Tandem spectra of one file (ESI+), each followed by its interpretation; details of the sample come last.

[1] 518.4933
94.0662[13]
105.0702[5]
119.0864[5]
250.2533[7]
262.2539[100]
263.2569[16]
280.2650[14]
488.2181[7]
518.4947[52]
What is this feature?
Likely formula C34H65NO3 ([M+H-H2O]+, ion C34H64NO2+). Estimated probability 0.99. Eluted at 1278 s.
Peaks:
- 94.0662 C6H8N+
- 105.0702 C8H9+
- 119.0864 C9H11+
- 250.2533 C17H32N+
- 262.2539 C18H32N+
- 518.4947 C34H64NO2+ precursor

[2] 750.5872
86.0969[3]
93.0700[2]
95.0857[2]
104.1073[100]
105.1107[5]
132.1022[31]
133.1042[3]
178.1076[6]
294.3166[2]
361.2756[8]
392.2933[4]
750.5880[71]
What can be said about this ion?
The ion is C44H80NO8+. Estimated probability 0.99. Eluted at 1287 s.
Peaks:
- 104.1073 C5H14NO+
- 132.1022 C6H14NO2+
- 178.1076 C7H16NO4+
- 750.5880 C44H80NO8+ precursor

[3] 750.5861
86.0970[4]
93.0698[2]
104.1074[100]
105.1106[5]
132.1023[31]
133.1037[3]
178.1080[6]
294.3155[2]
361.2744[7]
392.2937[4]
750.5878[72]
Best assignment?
The ion is C44H80NO8+. Likely class: Glycerolipids. Estimated probability 0.99. Eluted at 1288 s.
Peaks:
- 104.1074 C5H14NO+
- 132.1023 C6H14NO2+
- 178.1080 C7H16NO4+
- 361.2744 C23H37O3+
- 392.2937 C27H38NO+
- 750.5878 C44H80NO8+ precursor

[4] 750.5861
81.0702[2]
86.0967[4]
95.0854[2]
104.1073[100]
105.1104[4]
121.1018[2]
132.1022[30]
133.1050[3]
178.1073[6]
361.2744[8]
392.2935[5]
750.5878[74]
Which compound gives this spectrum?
The ion is C44H80NO8+. Estimated probability 0.99. Eluted at 1288 s.
Peaks:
- 104.1073 C5H14NO+
- 132.1022 C6H14NO2+
- 178.1073 C7H16NO4+
- 361.2744 C23H37O3+
- 392.2935 C27H38NO+
- 750.5878 C44H80NO8+ precursor

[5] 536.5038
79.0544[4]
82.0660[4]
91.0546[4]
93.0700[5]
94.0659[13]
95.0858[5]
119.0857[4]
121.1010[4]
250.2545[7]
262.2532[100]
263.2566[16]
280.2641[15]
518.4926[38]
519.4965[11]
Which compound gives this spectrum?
Likely formula C34H65NO3 ([M+H]+, ion C34H66NO3+). Likely class: Sphingolipids. Estimated probability 0.96. Eluted at 1290 s.
Peaks:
- 79.0544 C6H7+
- 82.0660 C5H8N+
- 93.0700 C7H9+
- 94.0659 C6H8N+
- 95.0858 C7H11+
- 119.0857 C9H11+
- 262.2532 C18H32N+
- 280.2641 C18H34NO+
- 518.4926 C34H64NO2+

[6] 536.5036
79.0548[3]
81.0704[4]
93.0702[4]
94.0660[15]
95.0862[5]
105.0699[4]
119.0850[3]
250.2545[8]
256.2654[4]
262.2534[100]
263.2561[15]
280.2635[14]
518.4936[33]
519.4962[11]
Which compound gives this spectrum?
Likely formula C34H65NO3 ([M+H]+, ion C34H66NO3+). Estimated probability 0.96. Eluted at 1291 s.
Peaks:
- 81.0704 C6H9+
- 94.0660 C6H8N+
- 95.0862 C7H11+
- 262.2534 C18H32N+
- 280.2635 C18H34NO+
- 518.4936 C34H64NO2+

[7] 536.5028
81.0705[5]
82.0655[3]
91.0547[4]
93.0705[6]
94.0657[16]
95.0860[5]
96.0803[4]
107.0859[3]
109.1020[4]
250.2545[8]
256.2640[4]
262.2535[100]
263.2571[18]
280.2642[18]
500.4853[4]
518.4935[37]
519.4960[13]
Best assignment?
Likely formula C34H65NO3 ([M+H]+, ion C34H66NO3+). Likely class: Sphingolipids. Estimated probability 0.97. Eluted at 1292 s.
Peaks:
- 81.0705 C6H9+
- 91.0547 C7H7+
- 93.0705 C7H9+
- 94.0657 C6H8N+
- 95.0860 C7H11+
- 109.1020 C8H13+
- 262.2535 C18H32N+
- 280.2642 C18H34NO+
- 518.4935 C34H64NO2+

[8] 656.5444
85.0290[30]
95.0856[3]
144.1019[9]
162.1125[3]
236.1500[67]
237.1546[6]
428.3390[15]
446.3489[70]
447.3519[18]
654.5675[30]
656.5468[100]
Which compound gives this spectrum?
[M+H]+ of DGTS 28:0, C38H73NO7 (rule-based lipid annotation). Only the total of carbons and double bonds is known. Eluted at 1298 s.
Peaks:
- 85.0290 C4H5O2+
- 95.0856 C7H11+
- 144.1019 C7H14NO2+
- 162.1125 C7H16NO3+
- 236.1500 C10H22NO5+
- 428.3390 C24H46NO5+
- 446.3489 C24H48NO6+
- 656.5468 C38H74NO7+ precursor

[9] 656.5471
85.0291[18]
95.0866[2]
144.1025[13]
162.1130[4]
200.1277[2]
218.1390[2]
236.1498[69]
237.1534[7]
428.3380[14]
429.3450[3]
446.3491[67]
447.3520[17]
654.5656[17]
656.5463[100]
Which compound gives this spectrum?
[M+H]+ of DGTS 28:0, C38H73NO7 (rule-based lipid annotation). Sum composition; the individual chains are not resolved. Eluted at 1302 s.
Peaks:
- 85.0291 C4H5O2+
- 144.1025 C7H14NO2+
- 162.1130 C7H16NO3+
- 236.1498 C10H22NO5+
- 428.3380 C24H46NO5+
- 446.3491 C24H48NO6+
- 656.5463 C38H74NO7+ precursor

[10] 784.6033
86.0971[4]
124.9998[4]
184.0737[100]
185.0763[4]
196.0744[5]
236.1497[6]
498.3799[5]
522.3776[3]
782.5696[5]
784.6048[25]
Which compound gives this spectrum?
No annotation. Eluted at 1303 s.

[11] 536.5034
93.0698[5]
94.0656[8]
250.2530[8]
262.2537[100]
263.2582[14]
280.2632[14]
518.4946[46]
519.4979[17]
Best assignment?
Likely formula C34H65NO3 ([M+H]+, ion C34H66NO3+). Estimated probability 0.98. Eluted at 1304 s.
Peaks:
- 93.0698 C7H9+
- 94.0656 C6H8N+
- 250.2530 C17H32N+
- 262.2537 C18H32N+
- 280.2632 C18H34NO+
- 518.4946 C34H64NO2+

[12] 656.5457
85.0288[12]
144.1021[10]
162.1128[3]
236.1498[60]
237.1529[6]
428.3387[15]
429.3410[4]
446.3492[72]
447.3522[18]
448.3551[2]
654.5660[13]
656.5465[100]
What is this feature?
DGTS or DGTA betaine lipid; DGTS 28:0; C38H73NO7; [M+H]+. Only the total of carbons and double bonds is known. Eluted at 1307 s.
Peaks:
- 85.0288 C4H5O2+
- 144.1021 C7H14NO2+
- 162.1128 C7H16NO3+
- 236.1498 C10H22NO5+
- 428.3387 C24H46NO5+
- 446.3492 C24H48NO6+
- 656.5465 C38H74NO7+ precursor

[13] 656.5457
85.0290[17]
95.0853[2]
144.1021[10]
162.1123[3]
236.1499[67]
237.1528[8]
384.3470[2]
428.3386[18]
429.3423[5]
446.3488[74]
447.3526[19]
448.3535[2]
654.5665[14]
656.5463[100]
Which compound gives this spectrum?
Fragments are those of a DGTS or DGTA betaine lipid. Mass fits DGTS 28:0, C38H73NO7, as [M+H]+. Eluted at 1308 s.
Peaks:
- 85.0290 C4H5O2+
- 144.1021 C7H14NO2+
- 162.1123 C7H16NO3+
- 236.1499 C10H22NO5+
- 428.3386 C24H46NO5+
- 446.3488 C24H48NO6+
- 656.5463 C38H74NO7+ precursor

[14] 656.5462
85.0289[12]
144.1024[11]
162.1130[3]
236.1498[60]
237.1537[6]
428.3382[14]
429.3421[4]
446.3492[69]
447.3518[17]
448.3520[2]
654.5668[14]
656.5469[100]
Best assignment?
DGTS 28:0, C38H73NO7, [M+H]+; DGTS or DGTA betaine lipid by its class-specific fragments. Only the total of carbons and double bonds is known. Eluted at 1310 s.
Peaks:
- 85.0289 C4H5O2+
- 144.1024 C7H14NO2+
- 162.1130 C7H16NO3+
- 236.1498 C10H22NO5+
- 428.3382 C24H46NO5+
- 446.3492 C24H48NO6+
- 656.5469 C38H74NO7+ precursor

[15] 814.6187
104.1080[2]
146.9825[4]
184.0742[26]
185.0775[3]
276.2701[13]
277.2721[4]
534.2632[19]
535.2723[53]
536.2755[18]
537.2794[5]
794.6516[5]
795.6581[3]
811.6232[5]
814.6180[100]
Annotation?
Unknown. Eluted at 1312 s.

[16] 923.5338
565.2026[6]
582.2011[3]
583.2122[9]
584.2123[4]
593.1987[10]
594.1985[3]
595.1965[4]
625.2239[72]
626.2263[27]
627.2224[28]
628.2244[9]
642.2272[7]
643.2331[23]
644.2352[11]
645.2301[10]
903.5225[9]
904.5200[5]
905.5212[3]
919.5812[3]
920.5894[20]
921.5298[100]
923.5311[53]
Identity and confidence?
Unknown. Eluted at 1317 s.

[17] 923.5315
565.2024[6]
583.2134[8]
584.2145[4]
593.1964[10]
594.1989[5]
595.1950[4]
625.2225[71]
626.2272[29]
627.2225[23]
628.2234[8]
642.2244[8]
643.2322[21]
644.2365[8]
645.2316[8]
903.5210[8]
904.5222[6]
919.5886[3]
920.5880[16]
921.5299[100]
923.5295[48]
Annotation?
No annotation. Eluted at 1318 s.

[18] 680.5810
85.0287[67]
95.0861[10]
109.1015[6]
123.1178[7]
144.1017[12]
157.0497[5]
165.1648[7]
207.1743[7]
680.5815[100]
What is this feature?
Precursor ion composition C41H78NO6+; no structure assigned. Eluted at 1320 s.
Peaks:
- 85.0287 C4H5O2+
- 95.0861 C7H11+
- 109.1015 C8H13+
- 123.1178 C9H15+
- 157.0497 C7H9O4+
- 165.1648 C12H21+
- 207.1743 C14H23O+
- 680.5815 C41H78NO6+ precursor

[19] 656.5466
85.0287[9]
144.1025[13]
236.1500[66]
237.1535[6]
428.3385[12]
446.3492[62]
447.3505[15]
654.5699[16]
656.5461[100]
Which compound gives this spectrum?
Lipid: DGTS 28:0 (C38H73NO7, [M+H]+). Sum composition; the individual chains are not resolved. Eluted at 1323 s.
Peaks:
- 85.0287 C4H5O2+
- 144.1025 C7H14NO2+
- 236.1500 C10H22NO5+
- 428.3385 C24H46NO5+
- 446.3492 C24H48NO6+
- 656.5461 C38H74NO7+ precursor

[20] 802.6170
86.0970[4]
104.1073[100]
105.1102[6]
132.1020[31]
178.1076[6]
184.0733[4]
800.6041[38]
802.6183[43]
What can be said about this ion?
Likely formula C48H83NO8 ([M+H]+, ion C48H84NO8+). Estimated probability 0.96. Eluted at 1324 s.
Peaks:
- 104.1073 C5H14NO+
- 132.1020 C6H14NO2+
- 178.1076 C7H16NO4+
- 802.6183 C48H84NO8+ precursor

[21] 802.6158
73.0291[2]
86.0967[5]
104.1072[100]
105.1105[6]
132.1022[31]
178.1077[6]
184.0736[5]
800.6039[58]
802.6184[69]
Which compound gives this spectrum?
Likely formula C48H83NO8 ([M+H]+, ion C48H84NO8+). Estimated probability 0.96. Eluted at 1325 s.
Peaks:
- 86.0967 C5H12N+
- 104.1072 C5H14NO+
- 132.1022 C6H14NO2+
- 178.1077 C7H16NO4+
- 802.6184 C48H84NO8+ precursor

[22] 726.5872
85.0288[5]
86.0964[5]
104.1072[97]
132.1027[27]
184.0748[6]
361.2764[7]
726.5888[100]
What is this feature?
Likely formula C42H79NO8 ([M+H]+, ion C42H80NO8+). Estimated probability 0.94. Eluted at 1331 s.
Peaks:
- 85.0288 C4H5O2+
- 86.0964 C5H12N+
- 104.1072 C5H14NO+
- 132.1027 C6H14NO2+
- 726.5888 C42H80NO8+ precursor

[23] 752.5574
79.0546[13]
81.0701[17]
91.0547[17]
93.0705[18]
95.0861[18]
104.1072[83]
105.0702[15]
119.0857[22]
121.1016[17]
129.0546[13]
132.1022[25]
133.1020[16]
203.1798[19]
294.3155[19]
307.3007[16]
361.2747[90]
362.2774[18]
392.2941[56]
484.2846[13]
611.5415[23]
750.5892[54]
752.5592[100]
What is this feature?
Lipid PE O-38:5 (C43H78NO7P, [M+H]+); chains and positions are not fixed. Estimated probability 0.93. Eluted at 1332 s.
Peaks:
- 79.0546 C6H7+
- 81.0701 C6H9+
- 91.0547 C7H7+
- 93.0705 C7H9+
- 95.0861 C7H11+
- 104.1072 C5H14NO+
- 105.0702 C8H9+
- 119.0857 C9H11+
- 121.1016 C9H13+
- 129.0546 C6H9O3+
- 132.1022 C6H14NO2+
- 133.1020 C10H13+
- 203.1798 C15H23+
- 294.3155 C20H40N+
- 307.3007 C21H39O+
- 361.2747 C23H37O3+
- 611.5415 C41H71O3+
- 752.5592 C43H79NO7P+ precursor

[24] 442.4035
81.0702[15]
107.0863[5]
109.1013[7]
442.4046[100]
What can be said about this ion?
The ion is C30H52NO+. Estimated probability 0.91. Eluted at 1332 s.
Peaks:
- 81.0702 C6H9+
- 107.0863 C8H11+
- 109.1013 C8H13+
- 442.4046 C30H52NO+ precursor

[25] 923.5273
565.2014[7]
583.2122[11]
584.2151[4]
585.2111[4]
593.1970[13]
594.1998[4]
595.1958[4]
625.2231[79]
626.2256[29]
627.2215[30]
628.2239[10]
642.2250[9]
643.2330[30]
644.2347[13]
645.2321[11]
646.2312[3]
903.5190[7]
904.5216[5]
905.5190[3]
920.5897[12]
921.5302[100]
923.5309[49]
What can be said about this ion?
Not annotated. Eluted at 1332 s.

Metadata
Organism or sample type: Orbicella faveolata
Instrument: impact II
Preparation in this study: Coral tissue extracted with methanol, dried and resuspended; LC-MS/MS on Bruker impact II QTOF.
Sample metadata: setting: ECA; health: healthy (SCTLD absent); time: Winter; material: coral tissue extract; treatment: amoxicillin and epoxy
Study: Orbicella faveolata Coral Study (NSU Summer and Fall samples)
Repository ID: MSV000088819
